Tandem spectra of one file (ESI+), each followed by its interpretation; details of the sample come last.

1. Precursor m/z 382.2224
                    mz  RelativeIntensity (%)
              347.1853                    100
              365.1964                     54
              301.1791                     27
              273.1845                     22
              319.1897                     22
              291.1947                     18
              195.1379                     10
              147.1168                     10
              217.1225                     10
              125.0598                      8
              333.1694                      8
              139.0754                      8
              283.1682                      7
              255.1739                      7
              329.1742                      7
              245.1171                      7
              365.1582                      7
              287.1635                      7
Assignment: Likely formula C20H28O6 ([M+NH4]+, ion C20H32NO6+). Confidence 1.00. Retention 483 s.
Peak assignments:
- 125.0598 C7H9O2+
- 139.0754 C8H11O2+
- 147.1168 C11H15+
- 195.1379 C12H19O2+ (C8H13NO4 lost)
- 217.1225 C14H17O2+ (C6H15NO4 lost)
- 255.1739 C18H23O+ (C2H9NO5 lost)
- 273.1845 C18H25O2+ (C2H7NO4 lost)
- 283.1682 C19H23O2+ (CH9NO4 lost)
- 287.1635 C18H23O3+ (C2H9NO3 lost)
- 291.1947 C18H27O3+ (C2H5NO3 lost)
- 301.1791 C19H25O3+ (CH7NO3 lost)
- 319.1897 C19H27O4+ (CH5NO2 lost)
- 329.1742 C20H25O4+ (2 H2O + NH3 lost)
- 333.1694 C19H25O5+ (CH7NO lost)
- 347.1853 C20H27O5+ (H2O + NH3 lost)
- 365.1964 C20H29O6+ (NH3 lost)

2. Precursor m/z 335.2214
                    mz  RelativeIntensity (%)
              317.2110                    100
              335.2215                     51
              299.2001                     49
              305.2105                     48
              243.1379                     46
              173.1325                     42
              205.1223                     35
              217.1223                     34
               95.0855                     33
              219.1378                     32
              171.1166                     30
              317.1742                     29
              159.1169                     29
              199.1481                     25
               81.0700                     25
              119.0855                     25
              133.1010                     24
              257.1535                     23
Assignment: Composition C20H31O4+; not identified further. Confidence 1.00. Retention 484 s.
Peak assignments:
- 81.0700 C6H9+
- 95.0855 C7H11+
- 119.0855 C9H11+
- 159.1169 C12H15+ (C8H16O4 lost)
- 171.1166 C13H15+ (C7H16O4 lost)
- 173.1325 C13H17+ (C7H14O4 lost)
- 199.1481 C15H19+ (C5H12O4 lost)
- 205.1223 C13H17O2+ (C7H14O2 lost)
- 217.1223 C14H17O2+ (C6H14O2 lost)
- 219.1378 C14H19O2+ (C6H12O2 lost)
- 257.1535 C17H21O2+ (C3H10O2 lost)
- 299.2001 C20H27O2+ (2 H2O lost)
- 305.2105 C19H29O3+ (CH2O lost)
- 317.2110 C20H29O3+ (H2O lost)
- 335.2215 C20H31O4+ precursor

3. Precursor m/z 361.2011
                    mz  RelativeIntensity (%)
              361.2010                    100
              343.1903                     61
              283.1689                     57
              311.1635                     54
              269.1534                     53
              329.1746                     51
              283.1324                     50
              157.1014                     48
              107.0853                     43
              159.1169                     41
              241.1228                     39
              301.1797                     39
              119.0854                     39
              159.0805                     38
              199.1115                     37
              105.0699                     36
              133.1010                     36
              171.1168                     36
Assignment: Composition C21H29O5+; not identified further. Confidence 1.00. Retention 486 s.
Peak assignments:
- 105.0699 C8H9+
- 107.0853 C8H11+
- 119.0854 C9H11+
- 157.1014 C12H13+
- 159.0805 C11H11O+
- 159.1169 C12H15+
- 171.1168 C13H15+ (C8H14O5 lost)
- 199.1115 C14H15O+ (C7H14O4 lost)
- 241.1228 C16H17O2+ (C5H12O3 lost)
- 269.1534 C18H21O2+ (C3H8O3 lost)
- 283.1324 C18H19O3+ (C3H10O2 lost)
- 283.1689 C19H23O2+ (C2H6O3 lost)
- 301.1797 C19H25O3+ (C2H4O2 lost)
- 311.1635 C20H23O3+ (CH6O2 lost)
- 329.1746 C20H25O4+ (CH4O lost)
- 343.1903 C21H27O4+ (H2O lost)
- 361.2010 C21H29O5+ precursor

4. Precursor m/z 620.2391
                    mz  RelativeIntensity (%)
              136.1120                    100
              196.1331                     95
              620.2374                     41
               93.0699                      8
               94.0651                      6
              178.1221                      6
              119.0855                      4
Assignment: Precursor ion composition C23H42NO18+; no structure assigned. Retention 487 s.
Peak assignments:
- 93.0699 C7H9+
- 94.0651 C6H8N+
- 119.0855 C9H11+
- 136.1120 C9H14N+
- 178.1221 C11H16NO+
- 196.1331 C11H18NO2+
- 620.2374 C23H42NO18+ precursor

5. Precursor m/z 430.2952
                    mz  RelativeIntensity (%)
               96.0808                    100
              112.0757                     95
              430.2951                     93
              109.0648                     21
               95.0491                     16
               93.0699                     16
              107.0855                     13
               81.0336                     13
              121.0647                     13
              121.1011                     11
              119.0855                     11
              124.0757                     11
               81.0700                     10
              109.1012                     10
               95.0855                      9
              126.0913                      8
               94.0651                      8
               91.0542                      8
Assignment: Composition C26H40NO4+; not identified further. Confidence 1.00. Retention 489 s.
Peak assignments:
- 81.0336 C5H5O+
- 81.0700 C6H9+
- 91.0542 C7H7+
- 93.0699 C7H9+
- 94.0651 C6H8N+
- 95.0491 C6H7O+
- 95.0855 C7H11+
- 96.0808 C6H10N+
- 107.0855 C8H11+
- 109.0648 C7H9O+
- 109.1012 C8H13+
- 112.0757 C6H10NO+
- 119.0855 C9H11+
- 121.0647 C8H9O+
- 121.1011 C9H13+
- 124.0757 C7H10NO+
- 126.0913 C7H12NO+
- 430.2951 C26H40NO4+ precursor

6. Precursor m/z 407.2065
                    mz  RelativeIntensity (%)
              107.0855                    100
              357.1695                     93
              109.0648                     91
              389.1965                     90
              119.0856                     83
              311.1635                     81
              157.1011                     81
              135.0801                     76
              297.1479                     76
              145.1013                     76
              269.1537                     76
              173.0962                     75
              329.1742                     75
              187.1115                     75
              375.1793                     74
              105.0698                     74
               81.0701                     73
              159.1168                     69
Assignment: No confident match or formula. Retention 490 s.

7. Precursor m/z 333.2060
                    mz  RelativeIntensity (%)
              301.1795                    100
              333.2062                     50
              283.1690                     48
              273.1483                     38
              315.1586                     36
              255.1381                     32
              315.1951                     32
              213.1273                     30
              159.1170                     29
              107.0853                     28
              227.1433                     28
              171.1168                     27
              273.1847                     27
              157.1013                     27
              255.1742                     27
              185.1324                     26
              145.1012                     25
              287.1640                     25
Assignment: Composition C20H29O4+; not identified further. Confidence 1.00. Retention 490 s.
Peak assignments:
- 107.0853 C8H11+
- 145.1012 C11H13+ (C9H16O4 lost)
- 157.1013 C12H13+ (C8H16O4 lost)
- 159.1170 C12H15+ (C8H14O4 lost)
- 171.1168 C13H15+ (C7H14O4 lost)
- 185.1324 C14H17+ (C6H12O4 lost)
- 213.1273 C15H17O+ (C5H12O3 lost)
- 227.1433 C16H19O+ (C4H10O3 lost)
- 255.1381 C17H19O2+ (C3H10O2 lost)
- 255.1742 C18H23O+ (C2H6O3 lost)
- 273.1483 C17H21O3+ (C3H8O lost)
- 273.1847 C18H25O2+ (C2H4O2 lost)
- 283.1690 C19H23O2+ (CH6O2 lost)
- 287.1640 C18H23O3+ (C2H6O lost)
- 301.1795 C19H25O3+ (CH4O lost)
- 315.1951 C20H27O3+ (H2O lost)
- 333.2062 C20H29O4+ precursor

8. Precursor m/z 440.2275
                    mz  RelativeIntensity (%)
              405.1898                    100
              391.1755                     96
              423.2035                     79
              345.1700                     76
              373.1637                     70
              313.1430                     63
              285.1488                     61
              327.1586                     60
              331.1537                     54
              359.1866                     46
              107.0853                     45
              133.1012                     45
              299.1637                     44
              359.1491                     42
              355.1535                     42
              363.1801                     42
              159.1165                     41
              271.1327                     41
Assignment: Likely formula C22H30O8 ([M+NH4]+, ion C22H34NO8+). Confidence 0.95. Retention 491 s.
Peak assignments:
- 107.0853 C8H11+
- 159.1165 C12H15+
- 299.1637 C19H23O3+ (C3H11NO5 lost)
- 313.1430 C19H21O4+ (C3H13NO4 lost)
- 327.1586 C20H23O4+ (C2H11NO4 lost)
- 331.1537 C19H23O5+ (C3H11NO3 lost)
- 345.1700 C20H25O5+ (C2H9NO3 lost)
- 355.1535 C21H23O5+ (CH11NO3 lost)
- 359.1491 C20H23O6+ (C2H11NO2 lost)
- 359.1866 C21H27O5+ (CH7NO3 lost)
- 363.1801 C20H27O6+ (C2H7NO2 lost)
- 373.1637 C21H25O6+ (CH9NO2 lost)
- 391.1755 C21H27O7+ (CH7NO lost)
- 405.1898 C22H29O7+ (H2O + NH3 lost)

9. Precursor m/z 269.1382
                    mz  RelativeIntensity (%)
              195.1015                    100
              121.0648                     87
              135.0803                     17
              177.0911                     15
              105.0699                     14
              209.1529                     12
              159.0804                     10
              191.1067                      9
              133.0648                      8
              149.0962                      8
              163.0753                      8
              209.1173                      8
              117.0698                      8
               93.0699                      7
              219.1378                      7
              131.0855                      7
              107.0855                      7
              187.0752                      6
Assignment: Composition C14H21O5+; not identified further. Confidence 1.00. Retention 492 s.
Peak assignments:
- 93.0699 C7H9+ (C7H12O5 lost)
- 105.0699 C8H9+ (C6H12O5 lost)
- 107.0855 C8H11+ (C6H10O5 lost)
- 117.0698 C9H9+ (C5H12O5 lost)
- 121.0648 C8H9O+ (C6H12O4 lost)
- 131.0855 C10H11+ (C4H10O5 lost)
- 133.0648 C9H9O+ (C5H12O4 lost)
- 135.0803 C9H11O+ (C5H10O4 lost)
- 149.0962 C10H13O+ (C4H8O4 lost)
- 159.0804 C11H11O+ (C3H10O4 lost)
- 163.0753 C10H11O2+ (C4H10O3 lost)
- 177.0911 C11H13O2+ (C3H8O3 lost)
- 187.0752 C12H11O2+ (C2H10O3 lost)
- 191.1067 C12H15O2+ (C2H6O3 lost)
- 195.1015 C11H15O3+ (C3H6O2 lost)
- 209.1173 C12H17O3+ (C2H4O2 lost)

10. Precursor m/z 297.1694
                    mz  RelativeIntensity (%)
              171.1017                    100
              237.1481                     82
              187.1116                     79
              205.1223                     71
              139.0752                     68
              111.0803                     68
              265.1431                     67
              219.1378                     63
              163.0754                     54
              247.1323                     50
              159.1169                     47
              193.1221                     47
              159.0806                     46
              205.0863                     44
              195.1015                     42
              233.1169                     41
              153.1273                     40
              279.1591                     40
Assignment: Composition C16H25O5+; not identified further. Confidence 1.00. Retention 493 s.
Peak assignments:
- 111.0803 C7H11O+ (C9H14O4 lost)
- 139.0752 C8H11O2+ (C8H14O3 lost)
- 153.1273 C10H17O+ (C6H8O4 lost)
- 159.0806 C11H11O+ (C5H14O4 lost)
- 159.1169 C12H15+ (C4H10O5 lost)
- 163.0754 C10H11O2+ (C6H14O3 lost)
- 171.1017 C9H15O3+ (C7H10O2 lost)
- 187.1116 C13H15O+ (C3H10O4 lost)
- 193.1221 C12H17O2+ (C4H8O3 lost)
- 195.1015 C11H15O3+ (C5H10O2 lost)
- 205.1223 C13H17O2+ (C3H8O3 lost)
- 219.1378 C14H19O2+ (C2H6O3 lost)
- 233.1169 C14H17O3+ (C2H8O2 lost)
- 237.1481 C14H21O3+ (C2H4O2 lost)
- 247.1323 C15H19O3+ (CH6O2 lost)
- 265.1431 C15H21O4+ (CH4O lost)
- 279.1591 C16H23O4+ (H2O lost)

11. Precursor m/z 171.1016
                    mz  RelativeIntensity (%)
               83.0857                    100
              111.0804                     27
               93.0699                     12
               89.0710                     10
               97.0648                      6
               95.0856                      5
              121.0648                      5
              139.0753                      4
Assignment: Composition C9H15O3+; not identified further. Confidence 1.00. Possibly an in-source product of scan 10. Retention 494 s.
Peak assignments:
- 83.0857 C6H11+ (C3H4O3 lost)
- 93.0699 C7H9+ (C2H6O3 lost)
- 95.0856 C7H11+ (C2H4O3 lost)
- 97.0648 C6H9O+ (C3H6O2 lost)
- 111.0804 C7H11O+ (C2H4O2 lost)
- 121.0648 C8H9O+ (CH6O2 lost)
- 139.0753 C8H11O2+ (CH4O lost)

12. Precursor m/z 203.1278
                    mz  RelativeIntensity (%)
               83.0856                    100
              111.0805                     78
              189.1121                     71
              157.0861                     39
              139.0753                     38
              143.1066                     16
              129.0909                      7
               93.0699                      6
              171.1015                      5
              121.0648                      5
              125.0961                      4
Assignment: Likely formula C10H18O4 ([M+H]+, ion C10H19O4+). Class: Fatty Acyls. Confidence 0.99. Retention 494 s.
Candidates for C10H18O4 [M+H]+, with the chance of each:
- 8-ethoxy-8-oxooctanoic acid, CCOC(=O)CCCCCCC(=O)O, p=0.18
- Dimethyl suberate, COC(=O)CCCCCCC(=O)OC, p=0.13
- Sebacic acid, O=C(O)CCCCCCCCC(=O)O, p=0.09
- COC(=O)CCCCCCCC(=O)O, p=0.08
- something else, p=0.52
Peak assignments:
- 83.0856 C6H11+ (C4H8O4 lost)
- 93.0699 C7H9+ (C3H10O4 lost)
- 111.0805 C7H11O+ (C3H8O3 lost)
- 121.0648 C8H9O+ (C2H10O3 lost)
- 125.0961 C8H13O+ (C2H6O3 lost)
- 129.0909 C7H13O2+ (C3H6O2 lost)
- 139.0753 C8H11O2+ (C2H8O2 lost)
- 143.1066 C8H15O2+ (C2H4O2 lost)
- 157.0861 C8H13O3+ (C2H6O lost)
- 171.1015 C9H15O3+ (CH4O lost)
- 189.1121 C9H17O4+ (CH2 lost)

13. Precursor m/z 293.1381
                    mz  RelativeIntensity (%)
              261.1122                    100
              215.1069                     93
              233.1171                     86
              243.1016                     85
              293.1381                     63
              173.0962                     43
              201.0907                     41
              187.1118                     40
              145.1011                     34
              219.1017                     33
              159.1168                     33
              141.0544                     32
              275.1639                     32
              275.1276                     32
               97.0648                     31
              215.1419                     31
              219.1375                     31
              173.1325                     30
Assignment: Composition C16H21O5+; not identified further. Confidence 1.00. Retention 494 s.
Peak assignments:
- 97.0648 C6H9O+ (C10H12O4 lost)
- 141.0544 C7H9O3+ (C9H12O2 lost)
- 145.1011 C11H13+ (C5H8O5 lost)
- 159.1168 C12H15+ (C4H6O5 lost)
- 173.0962 C12H13O+ (C4H8O4 lost)
- 173.1325 C13H17+ (C3H4O5 lost)
- 187.1118 C13H15O+ (C3H6O4 lost)
- 201.0907 C13H13O2+ (C3H8O3 lost)
- 215.1069 C14H15O2+ (C2H6O3 lost)
- 219.1017 C13H15O3+ (C3H6O2 lost)
- 219.1375 C14H19O2+ (C2H2O3 lost)
- 233.1171 C14H17O3+ (C2H4O2 lost)
- 243.1016 C15H15O3+ (CH6O2 lost)
- 261.1122 C15H17O4+ (CH4O lost)
- 275.1276 C16H19O4+ (H2O lost)
- 293.1381 C16H21O5+ precursor

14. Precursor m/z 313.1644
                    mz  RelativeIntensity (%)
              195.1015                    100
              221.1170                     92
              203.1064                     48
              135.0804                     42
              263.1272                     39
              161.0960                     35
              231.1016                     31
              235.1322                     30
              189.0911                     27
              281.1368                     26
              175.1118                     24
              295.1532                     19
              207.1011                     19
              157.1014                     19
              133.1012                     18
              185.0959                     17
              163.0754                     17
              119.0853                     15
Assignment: Likely formula C16H24O6 ([M+H]+, ion C16H25O6+). Confidence 0.97. Retention 495 s.
Peak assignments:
- 119.0853 C9H11+ (C7H14O6 lost)
- 135.0804 C9H11O+ (C7H14O5 lost)
- 157.1014 C12H13+ (C4H12O6 lost)
- 161.0960 C11H13O+ (C5H12O5 lost)
- 163.0754 C10H11O2+ (C6H14O4 lost)
- 175.1118 C12H15O+ (C4H10O5 lost)
- 185.0959 C13H13O+ (C3H12O5 lost)
- 195.1015 C11H15O3+ (C5H10O3 lost)
- 203.1064 C13H15O2+ (C3H10O4 lost)
- 207.1011 C12H15O3+ (C4H10O3 lost)
- 221.1170 C13H17O3+ (C3H8O3 lost)
- 231.1016 C14H15O3+ (C2H10O3 lost)
- 235.1322 C14H19O3+ (C2H6O3 lost)
- 263.1272 C15H19O4+ (CH6O2 lost)
- 295.1532 C16H23O5+ (H2O lost)

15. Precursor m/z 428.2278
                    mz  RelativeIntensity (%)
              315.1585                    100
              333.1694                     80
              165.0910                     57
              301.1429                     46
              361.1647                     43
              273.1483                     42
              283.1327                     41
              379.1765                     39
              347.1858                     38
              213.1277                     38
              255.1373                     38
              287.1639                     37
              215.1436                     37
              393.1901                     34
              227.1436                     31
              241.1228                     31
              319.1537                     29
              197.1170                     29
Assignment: Likely formula C21H30O8 ([M+NH4]+, ion C21H34NO8+). Confidence 0.96. Retention 496 s.
Peak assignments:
- 165.0910 C10H13O2+
- 197.1170 C11H17O3+
- 213.1277 C15H17O+
- 215.1436 C15H19O+
- 227.1436 C16H19O+
- 283.1327 C18H19O3+ (C3H15NO5 lost)
- 287.1639 C18H23O3+ (C3H11NO5 lost)
- 301.1429 C18H21O4+ (C3H13NO4 lost)
- 315.1585 C19H23O4+ (C2H11NO4 lost)
- 319.1537 C18H23O5+ (C3H11NO3 lost)
- 333.1694 C19H25O5+ (C2H9NO3 lost)
- 347.1858 C20H27O5+ (CH7NO3 lost)
- 361.1647 C20H25O6+ (CH9NO2 lost)
- 379.1765 C20H27O7+ (CH7NO lost)
- 393.1901 C21H29O7+ (H2O + NH3 lost)

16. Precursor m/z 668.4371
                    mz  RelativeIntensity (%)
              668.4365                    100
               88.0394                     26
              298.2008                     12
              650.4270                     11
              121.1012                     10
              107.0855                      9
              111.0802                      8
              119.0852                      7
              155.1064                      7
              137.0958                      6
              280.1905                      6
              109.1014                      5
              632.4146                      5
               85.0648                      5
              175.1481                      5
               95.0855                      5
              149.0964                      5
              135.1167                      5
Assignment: Composition C36H62NO10+; not identified further. Confidence 0.99. Retention 496 s.
Peak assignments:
- 85.0648 C5H9O+
- 88.0394 C3H6NO2+
- 95.0855 C7H11+
- 107.0855 C8H11+
- 109.1014 C8H13+
- 111.0802 C7H11O+
- 119.0852 C9H11+
- 121.1012 C9H13+
- 135.1167 C10H15+
- 137.0958 C9H13O+
- 149.0964 C10H13O+
- 155.1064 C9H15O2+
- 175.1481 C13H19+
- 280.1905 C16H26NO3+
- 298.2008 C16H28NO4+
- 632.4146 C36H58NO8+ (2 H2O lost)
- 650.4270 C36H60NO9+ (H2O lost)
- 668.4365 C36H62NO10+ precursor

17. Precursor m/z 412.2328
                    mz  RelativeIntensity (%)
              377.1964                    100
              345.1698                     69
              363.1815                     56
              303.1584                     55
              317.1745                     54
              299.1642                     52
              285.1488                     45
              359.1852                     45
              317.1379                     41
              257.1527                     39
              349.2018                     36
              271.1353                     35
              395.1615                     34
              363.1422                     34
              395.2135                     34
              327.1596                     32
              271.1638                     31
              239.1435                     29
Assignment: Likely formula C21H30O7 ([M+NH4]+, ion C21H34NO7+). Confidence 0.97. Retention 497 s.
Peak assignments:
- 285.1488 C18H21O3+ (C3H13NO4 lost)
- 299.1642 C19H23O3+ (C2H11NO4 lost)
- 303.1584 C18H23O4+ (C3H11NO3 lost)
- 317.1379 C18H21O5+ (C3H13NO2 lost)
- 317.1745 C19H25O4+ (C2H9NO3 lost)
- 327.1596 C20H23O4+ (CH11NO3 lost)
- 345.1698 C20H25O5+ (CH9NO2 lost)
- 349.2018 C20H29O5+ (CH5NO2 lost)
- 359.1852 C21H27O5+ (2 H2O + NH3 lost)
- 363.1815 C20H27O6+ (CH7NO lost)
- 377.1964 C21H29O6+ (H2O + NH3 lost)

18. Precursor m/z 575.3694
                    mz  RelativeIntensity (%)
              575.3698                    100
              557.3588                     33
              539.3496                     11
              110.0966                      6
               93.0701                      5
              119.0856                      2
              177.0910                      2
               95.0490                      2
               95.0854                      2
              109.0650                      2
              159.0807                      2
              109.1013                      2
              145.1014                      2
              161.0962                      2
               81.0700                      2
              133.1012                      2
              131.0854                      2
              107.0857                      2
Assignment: Ion formula probably C32H51N2O7+. Confidence 0.81. Retention 498 s.
Peak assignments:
- 81.0700 C6H9+
- 93.0701 C7H9+
- 95.0490 C6H7O+
- 95.0854 C7H11+
- 107.0857 C8H11+
- 109.0650 C7H9O+
- 109.1013 C8H13+
- 110.0966 C7H12N+
- 119.0856 C9H11+
- 131.0854 C10H11+
- 145.1014 C11H13+
- 159.0807 C11H11O+
- 161.0962 C11H13O+
- 177.0910 C11H13O2+
- 539.3496 C32H47N2O5+ (2 H2O lost)
- 557.3588 C32H49N2O6+ (H2O lost)
- 575.3698 C32H51N2O7+ precursor

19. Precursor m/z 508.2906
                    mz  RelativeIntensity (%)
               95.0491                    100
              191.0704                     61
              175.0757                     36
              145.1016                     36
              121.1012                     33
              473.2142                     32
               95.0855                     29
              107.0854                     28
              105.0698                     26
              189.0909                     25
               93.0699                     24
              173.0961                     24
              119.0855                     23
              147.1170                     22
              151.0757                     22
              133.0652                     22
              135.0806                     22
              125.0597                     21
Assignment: Likely formula C27H38O8 ([M+NH4]+, ion C27H42NO8+). Confidence 0.94. Retention 498 s.
Peak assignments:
- 93.0699 C7H9+
- 95.0491 C6H7O+
- 95.0855 C7H11+
- 105.0698 C8H9+
- 107.0854 C8H11+
- 119.0855 C9H11+
- 121.1012 C9H13+
- 125.0597 C7H9O2+
- 133.0652 C9H9O+
- 135.0806 C9H11O+
- 145.1016 C11H13+
- 147.1170 C11H15+
- 151.0757 C9H11O2+
- 173.0961 C12H13O+
- 175.0757 C11H11O2+
- 189.0909 C12H13O2+
- 191.0704 C11H11O3+

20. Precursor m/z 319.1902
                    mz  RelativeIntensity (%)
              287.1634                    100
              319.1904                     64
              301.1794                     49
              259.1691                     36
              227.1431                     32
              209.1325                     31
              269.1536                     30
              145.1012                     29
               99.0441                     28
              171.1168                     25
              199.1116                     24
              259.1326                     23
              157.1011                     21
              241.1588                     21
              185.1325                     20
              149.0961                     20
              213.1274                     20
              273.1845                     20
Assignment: Composition C19H27O4+; not identified further. Confidence 1.00. Retention 502 s.
Peak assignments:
- 99.0441 C5H7O2+
- 145.1012 C11H13+ (C8H14O4 lost)
- 149.0961 C10H13O+ (C9H14O3 lost)
- 157.1011 C12H13+ (C7H14O4 lost)
- 171.1168 C13H15+ (C6H12O4 lost)
- 185.1325 C14H17+ (C5H10O4 lost)
- 199.1116 C14H15O+ (C5H12O3 lost)
- 209.1325 C16H17+ (C3H10O4 lost)
- 213.1274 C15H17O+ (C4H10O3 lost)
- 227.1431 C16H19O+ (C3H8O3 lost)
- 241.1588 C17H21O+ (C2H6O3 lost)
- 259.1326 C16H19O3+ (C3H8O lost)
- 259.1691 C17H23O2+ (C2H4O2 lost)
- 269.1536 C18H21O2+ (CH6O2 lost)
- 273.1845 C18H25O2+ (CH2O2 lost)
- 287.1634 C18H23O3+ (CH4O lost)
- 301.1794 C19H25O3+ (H2O lost)
- 319.1904 C19H27O4+ precursor

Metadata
Source given for the study: environmental samples
Acquired on: Q Exactive
Sample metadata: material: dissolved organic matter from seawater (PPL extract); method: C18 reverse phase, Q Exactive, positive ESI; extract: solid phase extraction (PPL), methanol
Data set: Lab ETNP 2017 and 2018
Tags: DOM, marine metabolomes
